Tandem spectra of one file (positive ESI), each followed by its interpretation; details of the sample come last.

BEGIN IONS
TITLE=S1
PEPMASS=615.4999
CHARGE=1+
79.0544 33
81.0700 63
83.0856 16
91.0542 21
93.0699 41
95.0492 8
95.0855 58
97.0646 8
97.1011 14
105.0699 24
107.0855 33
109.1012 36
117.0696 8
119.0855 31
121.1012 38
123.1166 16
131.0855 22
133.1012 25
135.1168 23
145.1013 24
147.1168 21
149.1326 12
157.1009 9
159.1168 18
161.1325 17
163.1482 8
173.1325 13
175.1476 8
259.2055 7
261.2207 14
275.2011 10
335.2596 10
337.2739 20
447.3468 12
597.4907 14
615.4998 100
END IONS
C39H67O5+; most likely C39H66O5 as [M+H]+. No structure assigned. Class: Glycerolipids. (p = 0.93). Observed at 14.3 min.
Peaks:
m/z 79.0544 C6H7+
m/z 81.0700 C6H9+
m/z 83.0856 C6H11+
m/z 91.0542 C7H7+
m/z 93.0699 C7H9+
m/z 95.0492 C6H7O+
m/z 95.0855 C7H11+
m/z 97.0646 C6H9O+
m/z 97.1011 C7H13+
m/z 105.0699 C8H9+
m/z 107.0855 C8H11+
m/z 109.1012 C8H13+
m/z 117.0696 C9H9+
m/z 119.0855 C9H11+
m/z 121.1012 C9H13+
m/z 123.1166 C9H15+
m/z 131.0855 C10H11+
m/z 133.1012 C10H13+
m/z 135.1168 C10H15+
m/z 145.1013 C11H13+
m/z 147.1168 C11H15+
m/z 149.1326 C11H17+
m/z 157.1009 C12H13+
m/z 159.1168 C12H15+
m/z 161.1325 C12H17+
m/z 163.1482 C12H19+
m/z 173.1325 C13H17+
m/z 175.1476 C13H19+
m/z 259.2055 C18H27O+
m/z 261.2207 C18H29O+
m/z 275.2011 C18H27O2+
m/z 335.2596 C21H35O3+
m/z 337.2739 C21H37O3+
m/z 447.3468 C28H47O4+
m/z 597.4907 C39H65O4+ (loss of H2O)
m/z 615.4998 C39H67O5+ (precursor)

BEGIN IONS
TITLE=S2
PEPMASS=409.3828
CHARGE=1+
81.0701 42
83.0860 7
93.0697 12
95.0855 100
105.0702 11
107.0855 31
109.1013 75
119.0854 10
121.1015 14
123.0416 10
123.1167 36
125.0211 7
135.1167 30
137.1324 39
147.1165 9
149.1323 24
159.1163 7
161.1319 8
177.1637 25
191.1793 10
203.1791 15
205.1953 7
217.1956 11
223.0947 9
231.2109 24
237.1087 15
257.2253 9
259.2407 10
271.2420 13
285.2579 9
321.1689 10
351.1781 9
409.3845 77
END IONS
The ion is C30H49+. (p = 1.00). Observed at 14.7 min.
Peaks:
m/z 81.0701 C6H9+
m/z 83.0860 C6H11+
m/z 93.0697 C7H9+
m/z 95.0855 C7H11+
m/z 105.0702 C8H9+
m/z 107.0855 C8H11+
m/z 109.1013 C8H13+
m/z 119.0854 C9H11+
m/z 121.1015 C9H13+
m/z 123.1167 C9H15+
m/z 135.1167 C10H15+
m/z 137.1324 C10H17+
m/z 147.1165 C11H15+
m/z 149.1323 C11H17+
m/z 159.1163 C12H15+
m/z 161.1319 C12H17+
m/z 177.1637 C13H21+
m/z 191.1793 C14H23+
m/z 203.1791 C15H23+
m/z 205.1953 C15H25+
m/z 217.1956 C16H25+
m/z 231.2109 C17H27+
m/z 257.2253 C19H29+
m/z 259.2407 C19H31+
m/z 271.2420 C20H31+
m/z 285.2579 C21H33+
m/z 409.3845 C30H49+ (precursor)

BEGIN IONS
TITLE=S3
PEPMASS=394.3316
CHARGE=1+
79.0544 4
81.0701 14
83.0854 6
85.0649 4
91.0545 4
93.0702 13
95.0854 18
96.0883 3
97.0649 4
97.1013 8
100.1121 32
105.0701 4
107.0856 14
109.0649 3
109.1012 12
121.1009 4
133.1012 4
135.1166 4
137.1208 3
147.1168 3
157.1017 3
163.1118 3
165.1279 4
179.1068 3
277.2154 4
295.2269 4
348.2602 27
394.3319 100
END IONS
The ion is C24H44NO3+. (p = 0.94). Observed at 14.2 min.
Peaks:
m/z 79.0544 C6H7+
m/z 81.0701 C6H9+
m/z 83.0854 C6H11+
m/z 85.0649 C5H9O+
m/z 91.0545 C7H7+
m/z 93.0702 C7H9+
m/z 95.0854 C7H11+
m/z 97.0649 C6H9O+
m/z 97.1013 C7H13+
m/z 100.1121 C6H14N+
m/z 105.0701 C8H9+
m/z 107.0856 C8H11+
m/z 109.0649 C7H9O+
m/z 109.1012 C8H13+
m/z 121.1009 C9H13+
m/z 133.1012 C10H13+
m/z 135.1166 C10H15+
m/z 147.1168 C11H15+
m/z 157.1017 C12H13+
m/z 163.1118 C11H15O+
m/z 165.1279 C11H17O+
m/z 179.1068 C11H15O2+
m/z 277.2154 C18H29O2+
m/z 295.2269 C18H31O3+ (loss of C6H13N)
m/z 394.3319 C24H44NO3+ (precursor)

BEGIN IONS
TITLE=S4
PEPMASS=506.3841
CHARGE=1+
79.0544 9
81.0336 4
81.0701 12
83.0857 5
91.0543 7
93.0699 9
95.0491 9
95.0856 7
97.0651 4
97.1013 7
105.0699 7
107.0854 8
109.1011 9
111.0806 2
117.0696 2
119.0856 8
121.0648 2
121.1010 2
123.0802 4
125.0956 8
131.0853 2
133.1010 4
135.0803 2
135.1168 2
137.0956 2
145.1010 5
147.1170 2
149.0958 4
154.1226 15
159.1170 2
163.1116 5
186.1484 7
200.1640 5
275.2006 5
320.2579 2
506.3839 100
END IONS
The ion is C30H52NO5+. (p = 0.97). Observed at 14.5 min.
Peaks:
m/z 79.0544 C6H7+
m/z 81.0336 C5H5O+
m/z 81.0701 C6H9+
m/z 83.0857 C6H11+
m/z 91.0543 C7H7+
m/z 93.0699 C7H9+
m/z 95.0491 C6H7O+
m/z 95.0856 C7H11+
m/z 97.0651 C6H9O+
m/z 97.1013 C7H13+
m/z 105.0699 C8H9+
m/z 107.0854 C8H11+
m/z 109.1011 C8H13+
m/z 111.0806 C7H11O+
m/z 117.0696 C9H9+
m/z 119.0856 C9H11+
m/z 121.0648 C8H9O+
m/z 121.1010 C9H13+
m/z 123.0802 C8H11O+
m/z 125.0956 C8H13O+
m/z 131.0853 C10H11+
m/z 133.1010 C10H13+
m/z 135.0803 C9H11O+
m/z 135.1168 C10H15+
m/z 137.0956 C9H13O+
m/z 145.1010 C11H13+
m/z 147.1170 C11H15+
m/z 149.0958 C10H13O+
m/z 154.1226 C9H16NO+
m/z 159.1170 C12H15+
m/z 163.1116 C11H15O+
m/z 186.1484 C10H20NO2+
m/z 200.1640 C11H22NO2+
m/z 275.2006 C18H27O2+
m/z 320.2579 C20H34NO2+
m/z 506.3839 C30H52NO5+ (precursor)

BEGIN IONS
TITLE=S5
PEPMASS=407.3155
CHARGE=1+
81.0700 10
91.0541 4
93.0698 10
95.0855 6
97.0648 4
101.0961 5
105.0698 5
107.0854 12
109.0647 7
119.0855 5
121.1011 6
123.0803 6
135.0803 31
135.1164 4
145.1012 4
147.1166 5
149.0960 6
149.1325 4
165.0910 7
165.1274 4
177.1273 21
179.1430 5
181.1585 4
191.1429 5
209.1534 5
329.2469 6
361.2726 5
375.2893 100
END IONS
The ion is C25H43O4+. (p = 0.97). Observed at 14.5 min.
Peaks:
m/z 81.0700 C6H9+
m/z 91.0541 C7H7+
m/z 93.0698 C7H9+
m/z 95.0855 C7H11+
m/z 97.0648 C6H9O+
m/z 101.0961 C6H13O+
m/z 105.0698 C8H9+
m/z 107.0854 C8H11+
m/z 109.0647 C7H9O+
m/z 119.0855 C9H11+
m/z 121.1011 C9H13+
m/z 123.0803 C8H11O+
m/z 135.0803 C9H11O+
m/z 135.1164 C10H15+
m/z 145.1012 C11H13+
m/z 147.1166 C11H15+
m/z 149.0960 C10H13O+
m/z 149.1325 C11H17+
m/z 165.0910 C10H13O2+
m/z 165.1274 C11H17O+
m/z 177.1273 C12H17O+
m/z 179.1430 C12H19O+
m/z 181.1585 C12H21O+
m/z 191.1429 C13H19O+
m/z 209.1534 C13H21O2+
m/z 329.2469 C22H33O2+ (loss of C3H10O2)
m/z 361.2726 C23H37O3+ (loss of C2H6O)
m/z 375.2893 C24H39O3+ (loss of CH4O)

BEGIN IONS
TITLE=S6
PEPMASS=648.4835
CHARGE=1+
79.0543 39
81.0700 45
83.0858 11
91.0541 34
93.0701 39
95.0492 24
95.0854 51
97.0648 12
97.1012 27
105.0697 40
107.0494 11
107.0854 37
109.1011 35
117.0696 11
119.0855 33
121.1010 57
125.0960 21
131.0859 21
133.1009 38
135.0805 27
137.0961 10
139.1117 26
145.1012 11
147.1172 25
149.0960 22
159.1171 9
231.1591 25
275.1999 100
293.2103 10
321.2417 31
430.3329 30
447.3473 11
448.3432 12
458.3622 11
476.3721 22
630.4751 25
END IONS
Formula only (level 4): C38H65NO7, [M+H]+. Observed at 14.4 min.
Peaks:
m/z 79.0543 C6H7+
m/z 81.0700 C6H9+
m/z 83.0858 C6H11+
m/z 91.0541 C7H7+
m/z 93.0701 C7H9+
m/z 95.0492 C6H7O+
m/z 95.0854 C7H11+
m/z 97.0648 C6H9O+
m/z 97.1012 C7H13+
m/z 105.0697 C8H9+
m/z 107.0494 C7H7O+
m/z 107.0854 C8H11+
m/z 109.1011 C8H13+
m/z 117.0696 C9H9+
m/z 119.0855 C9H11+
m/z 121.1010 C9H13+
m/z 125.0960 C8H13O+
m/z 131.0859 C10H11+
m/z 133.1009 C10H13+
m/z 135.0805 C9H11O+
m/z 137.0961 C9H13O+
m/z 139.1117 C9H15O+
m/z 145.1012 C11H13+
m/z 147.1172 C11H15+
m/z 149.0960 C10H13O+
m/z 159.1171 C12H15+
m/z 231.1591 C12H23O4+
m/z 275.1999 C18H27O2+
m/z 293.2103 C18H29O3+
m/z 321.2417 C20H33O3+
m/z 430.3329 C27H44NO3+
m/z 447.3473 C28H47O4+
m/z 448.3432 C27H46NO4+
m/z 458.3622 C29H48NO3+
m/z 476.3721 C29H50NO4+
m/z 630.4751 C38H64NO6+ (loss of H2O)

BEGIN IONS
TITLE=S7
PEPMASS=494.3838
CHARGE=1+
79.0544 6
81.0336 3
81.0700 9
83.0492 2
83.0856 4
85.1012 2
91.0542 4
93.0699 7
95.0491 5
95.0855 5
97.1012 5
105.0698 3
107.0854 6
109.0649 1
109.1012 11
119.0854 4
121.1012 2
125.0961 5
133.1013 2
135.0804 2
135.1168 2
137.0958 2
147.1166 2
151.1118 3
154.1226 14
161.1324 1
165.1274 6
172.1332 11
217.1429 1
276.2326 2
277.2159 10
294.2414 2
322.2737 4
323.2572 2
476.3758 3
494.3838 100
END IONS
Tentative composition C29H52NO5+. (p = 0.63). Observed at 14.3 min.
Peaks:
m/z 79.0544 C6H7+
m/z 81.0336 C5H5O+
m/z 81.0700 C6H9+
m/z 83.0492 C5H7O+
m/z 83.0856 C6H11+
m/z 85.1012 C6H13+
m/z 91.0542 C7H7+
m/z 93.0699 C7H9+
m/z 95.0491 C6H7O+
m/z 95.0855 C7H11+
m/z 97.1012 C7H13+
m/z 105.0698 C8H9+
m/z 107.0854 C8H11+
m/z 109.0649 C7H9O+
m/z 109.1012 C8H13+
m/z 119.0854 C9H11+
m/z 121.1012 C9H13+
m/z 125.0961 C8H13O+
m/z 133.1013 C10H13+
m/z 135.0804 C9H11O+
m/z 135.1168 C10H15+
m/z 137.0958 C9H13O+
m/z 147.1166 C11H15+
m/z 151.1118 C10H15O+
m/z 154.1226 C9H16NO+
m/z 161.1324 C12H17+
m/z 165.1274 C11H17O+
m/z 172.1332 C9H18NO2+
m/z 217.1429 C11H21O4+
m/z 276.2326 C18H30NO+
m/z 277.2159 C18H29O2+
m/z 294.2414 C18H32NO2+
m/z 322.2737 C20H36NO2+
m/z 323.2572 C20H35O3+
m/z 476.3758 C29H50NO4+ (loss of H2O)
m/z 494.3838 C29H52NO5+ (precursor)

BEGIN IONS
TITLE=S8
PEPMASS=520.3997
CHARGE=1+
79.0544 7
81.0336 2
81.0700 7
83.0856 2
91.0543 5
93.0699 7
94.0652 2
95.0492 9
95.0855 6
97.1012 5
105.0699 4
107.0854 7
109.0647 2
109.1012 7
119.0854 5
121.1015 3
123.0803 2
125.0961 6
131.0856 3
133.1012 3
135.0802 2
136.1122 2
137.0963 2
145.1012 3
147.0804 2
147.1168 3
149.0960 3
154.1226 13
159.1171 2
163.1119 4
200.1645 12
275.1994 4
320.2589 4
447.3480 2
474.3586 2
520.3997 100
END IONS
Formula C31H53NO5 ([M+H]+), rings plus double bonds: 6. No structure assigned. Observed at 14.7 min.
Peaks:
m/z 79.0544 C6H7+
m/z 81.0336 C5H5O+
m/z 81.0700 C6H9+
m/z 83.0856 C6H11+
m/z 91.0543 C7H7+
m/z 93.0699 C7H9+
m/z 94.0652 C6H8N+
m/z 95.0492 C6H7O+
m/z 95.0855 C7H11+
m/z 97.1012 C7H13+
m/z 105.0699 C8H9+
m/z 107.0854 C8H11+
m/z 109.0647 C7H9O+
m/z 109.1012 C8H13+
m/z 119.0854 C9H11+
m/z 121.1015 C9H13+
m/z 123.0803 C8H11O+
m/z 125.0961 C8H13O+
m/z 131.0856 C10H11+
m/z 133.1012 C10H13+
m/z 135.0802 C9H11O+
m/z 136.1122 C9H14N+
m/z 137.0963 C9H13O+
m/z 145.1012 C11H13+
m/z 147.0804 C10H11O+
m/z 147.1168 C11H15+
m/z 149.0960 C10H13O+
m/z 154.1226 C9H16NO+
m/z 159.1171 C12H15+
m/z 163.1119 C11H15O+
m/z 200.1645 C11H22NO2+
m/z 275.1994 C18H27O2+
m/z 320.2589 C20H34NO2+
m/z 447.3480 C28H47O4+ (loss of C3H7NO)
m/z 474.3586 C29H48NO4+ (loss of C2H6O)
m/z 520.3997 C31H54NO5+ (precursor)

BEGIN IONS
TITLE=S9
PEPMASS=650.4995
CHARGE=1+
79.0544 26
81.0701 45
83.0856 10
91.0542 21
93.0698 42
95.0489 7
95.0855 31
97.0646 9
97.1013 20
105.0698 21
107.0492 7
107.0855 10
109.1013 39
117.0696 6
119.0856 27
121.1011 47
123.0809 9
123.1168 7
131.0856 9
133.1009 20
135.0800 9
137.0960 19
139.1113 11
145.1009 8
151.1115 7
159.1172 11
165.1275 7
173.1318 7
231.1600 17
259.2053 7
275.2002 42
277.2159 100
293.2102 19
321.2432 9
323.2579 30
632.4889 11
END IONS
Tentative composition C38H68NO7+. (p = 0.51). Observed at 14.6 min.
Peaks:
m/z 79.0544 C6H7+
m/z 81.0701 C6H9+
m/z 83.0856 C6H11+
m/z 91.0542 C7H7+
m/z 93.0698 C7H9+
m/z 95.0489 C6H7O+
m/z 95.0855 C7H11+
m/z 97.0646 C6H9O+
m/z 97.1013 C7H13+
m/z 105.0698 C8H9+
m/z 107.0492 C7H7O+
m/z 107.0855 C8H11+
m/z 109.1013 C8H13+
m/z 117.0696 C9H9+
m/z 119.0856 C9H11+
m/z 121.1011 C9H13+
m/z 123.0809 C8H11O+
m/z 123.1168 C9H15+
m/z 131.0856 C10H11+
m/z 133.1009 C10H13+
m/z 135.0800 C9H11O+
m/z 137.0960 C9H13O+
m/z 139.1113 C9H15O+
m/z 145.1009 C11H13+
m/z 151.1115 C10H15O+
m/z 159.1172 C12H15+
m/z 165.1275 C11H17O+
m/z 173.1318 C13H17+
m/z 231.1600 C12H23O4+
m/z 259.2053 C18H27O+
m/z 275.2002 C18H27O2+
m/z 277.2159 C18H29O2+
m/z 293.2102 C18H29O3+
m/z 321.2432 C20H33O3+
m/z 323.2579 C20H35O3+
m/z 632.4889 C38H66NO6+ (loss of H2O)

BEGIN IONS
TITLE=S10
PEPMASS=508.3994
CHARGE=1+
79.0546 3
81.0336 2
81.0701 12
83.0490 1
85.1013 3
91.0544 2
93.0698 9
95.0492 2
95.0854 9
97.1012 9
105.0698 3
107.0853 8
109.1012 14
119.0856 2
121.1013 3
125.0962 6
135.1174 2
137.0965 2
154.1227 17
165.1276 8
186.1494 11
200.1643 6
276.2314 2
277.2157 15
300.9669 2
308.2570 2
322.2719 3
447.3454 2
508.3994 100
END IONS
Tentative composition C30H54NO5+. (p = 0.81). Observed at 14.9 min.
Peaks:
m/z 79.0546 C6H7+
m/z 81.0336 C5H5O+
m/z 81.0701 C6H9+
m/z 83.0490 C5H7O+
m/z 85.1013 C6H13+
m/z 91.0544 C7H7+
m/z 93.0698 C7H9+
m/z 95.0492 C6H7O+
m/z 95.0854 C7H11+
m/z 97.1012 C7H13+
m/z 105.0698 C8H9+
m/z 107.0853 C8H11+
m/z 109.1012 C8H13+
m/z 119.0856 C9H11+
m/z 121.1013 C9H13+
m/z 125.0962 C8H13O+
m/z 135.1174 C10H15+
m/z 137.0965 C9H13O+
m/z 154.1227 C9H16NO+
m/z 165.1276 C11H17O+
m/z 186.1494 C10H20NO2+
m/z 200.1643 C11H22NO2+
m/z 276.2314 C18H30NO+
m/z 277.2157 C18H29O2+
m/z 308.2570 C19H34NO2+
m/z 447.3454 C28H47O4+ (loss of C2H7NO)
m/z 508.3994 C30H54NO5+ (precursor)

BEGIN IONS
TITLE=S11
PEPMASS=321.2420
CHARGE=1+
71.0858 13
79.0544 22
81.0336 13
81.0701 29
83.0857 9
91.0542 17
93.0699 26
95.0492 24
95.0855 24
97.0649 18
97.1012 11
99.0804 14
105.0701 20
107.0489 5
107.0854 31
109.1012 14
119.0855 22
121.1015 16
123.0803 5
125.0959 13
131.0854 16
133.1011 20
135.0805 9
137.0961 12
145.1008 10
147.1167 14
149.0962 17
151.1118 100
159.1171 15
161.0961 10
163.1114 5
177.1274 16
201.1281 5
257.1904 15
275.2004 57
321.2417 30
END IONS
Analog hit: FA 18:3;O2 | [M+H-H2O]+ | delta +28.0313 | +C2H4. That gives C20H33O3+. Most simply C2H4 more (chain two carbons longer, or two methyls), position undetermined. The formula is firmer than the structure. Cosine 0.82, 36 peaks. Observed at 14.5 min.
Peaks:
m/z 79.0544 C6H7+
m/z 81.0336 C5H5O+
m/z 81.0701 C6H9+
m/z 83.0857 C6H11+
m/z 91.0542 C7H7+
m/z 93.0699 C7H9+
m/z 95.0492 C6H7O+
m/z 95.0855 C7H11+
m/z 97.0649 C6H9O+
m/z 97.1012 C7H13+
m/z 99.0804 C6H11O+
m/z 105.0701 C8H9+
m/z 107.0489 C7H7O+
m/z 107.0854 C8H11+
m/z 109.1012 C8H13+
m/z 119.0855 C9H11+
m/z 121.1015 C9H13+
m/z 123.0803 C8H11O+
m/z 125.0959 C8H13O+
m/z 131.0854 C10H11+
m/z 133.1011 C10H13+
m/z 135.0805 C9H11O+
m/z 137.0961 C9H13O+
m/z 145.1008 C11H13+
m/z 147.1167 C11H15+
m/z 149.0962 C10H13O+
m/z 151.1118 C10H15O+
m/z 159.1171 C12H15+
m/z 163.1114 C11H15O+
m/z 177.1274 C12H17O+
m/z 275.2004 C18H27O2+ (loss of C2H6O)
m/z 321.2417 C20H33O3+ (precursor)

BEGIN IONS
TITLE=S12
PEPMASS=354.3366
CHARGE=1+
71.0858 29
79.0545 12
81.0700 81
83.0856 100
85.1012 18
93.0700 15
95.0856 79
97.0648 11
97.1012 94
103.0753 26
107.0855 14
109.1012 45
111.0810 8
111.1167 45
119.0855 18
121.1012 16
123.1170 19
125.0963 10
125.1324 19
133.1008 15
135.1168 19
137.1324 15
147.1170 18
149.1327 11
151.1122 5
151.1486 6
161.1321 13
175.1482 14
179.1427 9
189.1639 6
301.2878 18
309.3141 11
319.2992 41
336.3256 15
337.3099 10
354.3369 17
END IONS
The ion is C22H44NO2+. (p = 0.96). Observed at 14.5 min.
Peaks:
m/z 71.0858 C5H11+
m/z 79.0545 C6H7+
m/z 81.0700 C6H9+
m/z 83.0856 C6H11+
m/z 85.1012 C6H13+
m/z 93.0700 C7H9+
m/z 95.0856 C7H11+
m/z 97.0648 C6H9O+
m/z 97.1012 C7H13+
m/z 103.0753 C5H11O2+
m/z 107.0855 C8H11+
m/z 109.1012 C8H13+
m/z 111.0810 C7H11O+
m/z 111.1167 C8H15+
m/z 119.0855 C9H11+
m/z 121.1012 C9H13+
m/z 123.1170 C9H15+
m/z 125.0963 C8H13O+
m/z 125.1324 C9H17+
m/z 133.1008 C10H13+
m/z 135.1168 C10H15+
m/z 137.1324 C10H17+
m/z 147.1170 C11H15+
m/z 149.1327 C11H17+
m/z 151.1122 C10H15O+
m/z 151.1486 C11H19+
m/z 161.1321 C12H17+
m/z 175.1482 C13H19+
m/z 179.1427 C12H19O+
m/z 189.1639 C14H21+
m/z 301.2878 C22H37+ (loss of 2 H2O + NH3)
m/z 309.3141 C21H41O+ (loss of CH3NO)
m/z 319.2992 C22H39O+ (loss of H2O + NH3)
m/z 336.3256 C22H42NO+ (loss of H2O)
m/z 337.3099 C22H41O2+ (loss of NH3)
m/z 354.3369 C22H44NO2+ (precursor)

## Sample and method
Organism or sample type: Solanum lycopersicum
Instrument: Q Exactive
Preparation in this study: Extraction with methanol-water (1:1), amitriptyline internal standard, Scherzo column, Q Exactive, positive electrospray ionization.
Extract: methanol-water (1:1)
Method: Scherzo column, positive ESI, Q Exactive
Time: 24h
Material: Seedling
Dataset: Tomato Endophyte Positive Mode
Keywords: Tomato, Endophyte
Repository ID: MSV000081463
